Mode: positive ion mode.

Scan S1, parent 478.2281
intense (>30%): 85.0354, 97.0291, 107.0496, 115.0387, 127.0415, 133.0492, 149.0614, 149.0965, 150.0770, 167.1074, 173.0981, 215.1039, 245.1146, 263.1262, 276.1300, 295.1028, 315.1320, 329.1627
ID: Ion formula C21H36NO11+; adduct and structure open. Retention time: 2.7 min.
Fragment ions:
295.1028 C11H19O9+
167.1074 C10H15O2+
150.0770 C5H12NO4+
149.0965 C10H13O+
133.0492 C5H9O4+
115.0387 C5H7O3+
107.0496 C7H7O+
97.0291 C5H5O2+

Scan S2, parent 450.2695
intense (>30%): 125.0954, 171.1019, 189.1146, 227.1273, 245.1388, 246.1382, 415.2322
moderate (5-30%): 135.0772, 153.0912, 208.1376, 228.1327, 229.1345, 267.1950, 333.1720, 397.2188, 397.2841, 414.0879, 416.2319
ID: Ion formula C21H40NO9+; adduct and structure open. Retention time: 4.4 min.
Fragment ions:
415.2322 C21H35O8+ (H2O + NH3 lost)
397.2188 C21H33O7+ (2 H2O + NH3 lost)
333.1720 C19H25O5+
267.1950 C16H27O3+
245.1388 C12H21O5+
227.1273 C12H19O4+
171.1019 C9H15O3+
153.0912 C9H13O2+
125.0954 C8H13O+

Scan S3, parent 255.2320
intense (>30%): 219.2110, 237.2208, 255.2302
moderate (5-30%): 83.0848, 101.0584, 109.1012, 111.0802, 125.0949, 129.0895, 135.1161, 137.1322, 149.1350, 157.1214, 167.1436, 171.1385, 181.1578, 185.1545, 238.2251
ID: Ion formula C16H31O2+; adduct and structure open. Retention time: 7.4 min.
Fragment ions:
255.2302 C16H31O2+ (precursor)
237.2208 C16H29O+ (H2O lost)
219.2110 C16H27+ (2 H2O lost)
185.1545 C11H21O2+ (C5H10 lost)
181.1578 C12H21O+ (C4H10O lost)
171.1385 C10H19O2+ (C6H12 lost)
167.1436 C11H19O+ (C5H12O lost)
157.1214 C9H17O2+ (C7H14 lost)
137.1322 C10H17+
135.1161 C10H15+
129.0895 C7H13O2+
125.0949 C8H13O+
111.0802 C7H11O+
109.1012 C8H13+
101.0584 C5H9O2+
83.0848 C6H11+

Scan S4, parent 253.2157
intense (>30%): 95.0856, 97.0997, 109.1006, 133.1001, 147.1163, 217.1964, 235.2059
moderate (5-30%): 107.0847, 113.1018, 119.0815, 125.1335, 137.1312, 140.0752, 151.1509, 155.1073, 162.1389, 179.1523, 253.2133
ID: Ion formula C16H29O2+; adduct and structure open. Retention time: 6.0 min.
Fragment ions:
253.2133 C16H29O2+ (precursor)
235.2059 C16H27O+ (H2O lost)
217.1964 C16H25+ (2 H2O lost)
155.1073 C9H15O2+ (C7H14 lost)
137.1312 C10H17+
133.1001 C10H13+
125.1335 C9H17+
109.1006 C8H13+
107.0847 C8H11+
97.0997 C7H13+
95.0856 C7H11+

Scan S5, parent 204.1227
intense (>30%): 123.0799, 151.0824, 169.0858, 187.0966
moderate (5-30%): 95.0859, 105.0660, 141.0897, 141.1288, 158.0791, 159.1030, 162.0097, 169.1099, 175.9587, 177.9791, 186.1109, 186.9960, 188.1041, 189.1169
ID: Ion formula C9H18NO4+; adduct and structure open. Retention time: 2.5 min.
Fragment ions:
187.0966 C9H15O4+ (NH3 lost)
186.1109 C9H16NO3+ (H2O lost)
169.0858 C9H13O3+ (H2O + NH3 lost)
141.0897 C8H13O2+ (CH5NO2 lost)
123.0799 C8H11O+ (CH7NO3 lost)
95.0859 C7H11+

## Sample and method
Source: Homo sapiens
Instrument: maXis
Sample: method: C18 positive ESI, maXis Q-TOF; time: week 9; material: skin swab, Face; treatment: personal products resumed; clinical group: healthy
Project: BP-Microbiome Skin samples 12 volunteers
